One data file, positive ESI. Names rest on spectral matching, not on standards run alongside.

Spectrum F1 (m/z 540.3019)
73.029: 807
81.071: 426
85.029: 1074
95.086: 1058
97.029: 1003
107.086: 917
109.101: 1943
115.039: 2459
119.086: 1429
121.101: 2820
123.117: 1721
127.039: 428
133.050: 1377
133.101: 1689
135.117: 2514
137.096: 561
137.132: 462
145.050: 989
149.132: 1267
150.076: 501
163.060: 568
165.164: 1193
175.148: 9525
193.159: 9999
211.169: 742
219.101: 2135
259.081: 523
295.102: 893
C24H46NO12+; most likely C24H42O12 as [M+NH4]+. No structure assigned. (p = 0.98). Observed at 239 s.
Annotated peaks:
- 295.102 C11H19O9+
- 259.081 C11H15O7+
- 219.101 C13H15O3+
- 211.169 C13H23O2+
- 193.159 C13H21O+
- 175.148 C13H19+
- 165.164 C12H21+
- 163.060 C6H11O5+
- 150.076 C5H12NO4+
- 149.132 C11H17+
- 145.050 C6H9O4+
- 137.132 C10H17+
- 137.096 C9H13O+
- 135.117 C10H15+
- 133.101 C10H13+
- 133.050 C5H9O4+
- 127.039 C6H7O3+
- 123.117 C9H15+
- 121.101 C9H13+
- 119.086 C9H11+
- 115.039 C5H7O3+
- 109.101 C8H13+
- 107.086 C8H11+
- 97.029 C5H5O2+
- 95.086 C7H11+
- 85.029 C4H5O2+
- 81.071 C6H9+
- 73.029 C3H5O2+

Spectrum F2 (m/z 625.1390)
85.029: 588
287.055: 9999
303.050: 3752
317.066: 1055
The ion is C27H29O17+. Class: Flavonoids. (p = 0.99). Observed at 241 s.
Annotated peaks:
- 317.066 C16H13O7+
- 303.050 C15H11O7+
- 287.055 C15H11O6+
- 85.029 C4H5O2+

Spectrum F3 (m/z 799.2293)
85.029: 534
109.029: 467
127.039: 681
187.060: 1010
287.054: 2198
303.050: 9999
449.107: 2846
C35H43O21+; most likely C35H42O21 as [M+H]+. No structure assigned. Class: Flavonoids. (p = 0.99). Observed at 241 s.
Ranked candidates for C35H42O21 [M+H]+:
- 11% CC(=O)OCC1OC(Oc2c(-c3ccc(O)c(O)c3)oc3cc(OC4OC(C)C(O)C(O)C4O)cc(O)c3c2=O)C(OC2OC(C)C(O)C(O)C2O)C(O)C1O (in silico)
- 8% CC(=O)OCC1OC(OC2C(O)C(C)OC(Oc3c(-c4ccc(O)c(O)c4)oc4cc(OC5OC(C)C(O)C(O)C5O)cc(O)c4c3=O)C2O)C(O)C(O)C1O (in silico)
- 81% not listed
Annotated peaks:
- 449.107 C21H21O11+
- 303.050 C15H11O7+
- 287.054 C15H11O6+
- 187.060 C8H11O5+
- 127.039 C6H7O3+
- 109.029 C6H5O2+
- 85.029 C4H5O2+

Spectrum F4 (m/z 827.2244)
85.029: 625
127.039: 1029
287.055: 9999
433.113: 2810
C36H43O22+; most likely C36H42O22 as [M+H]+. No structure assigned. Class: Flavonoids. (p = 0.91). Observed at 242 s.
Annotated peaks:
- 433.113 C21H21O10+
- 287.055 C15H11O6+
- 127.039 C6H7O3+
- 85.029 C4H5O2+

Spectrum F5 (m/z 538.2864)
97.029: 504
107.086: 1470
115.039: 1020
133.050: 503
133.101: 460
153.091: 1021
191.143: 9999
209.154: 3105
C24H40O12, [M+NH4]+: CC(C=CC1(O)C(C)CC(=O)CC1(C)C)OC1OC(COC2OCC(O)C(O)C2O)C(O)C(O)C1O or an isomer (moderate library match). Observed at 243 s.
Annotated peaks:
- 209.154 C13H21O2+
- 191.143 C13H19O+
- 153.091 C9H13O2+
- 133.050 C5H9O4+
- 115.039 C5H7O3+
- 107.086 C8H11+
- 97.029 C5H5O2+

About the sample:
Organism: Dalea mollis
Mass spectrometer: Orbitrap Fusion
Sample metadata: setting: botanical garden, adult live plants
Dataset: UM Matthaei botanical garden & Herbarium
Tags: Plant peptides
Accession: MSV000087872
